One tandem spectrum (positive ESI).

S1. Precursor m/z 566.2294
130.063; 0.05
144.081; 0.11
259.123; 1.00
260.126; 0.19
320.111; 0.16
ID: Unassigned. RT = 338 s

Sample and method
Source given for the study: food metagenome
Acquired on: maXis
Extract: ethanol-water (19:1)
Food category: food_source_plant
Setting: solid material, frozen
Method: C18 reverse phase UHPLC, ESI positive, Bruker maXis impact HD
Material: Cabbage_red_raw
Dataset: GFOP - Food - Beverage - Data set 1
Accession: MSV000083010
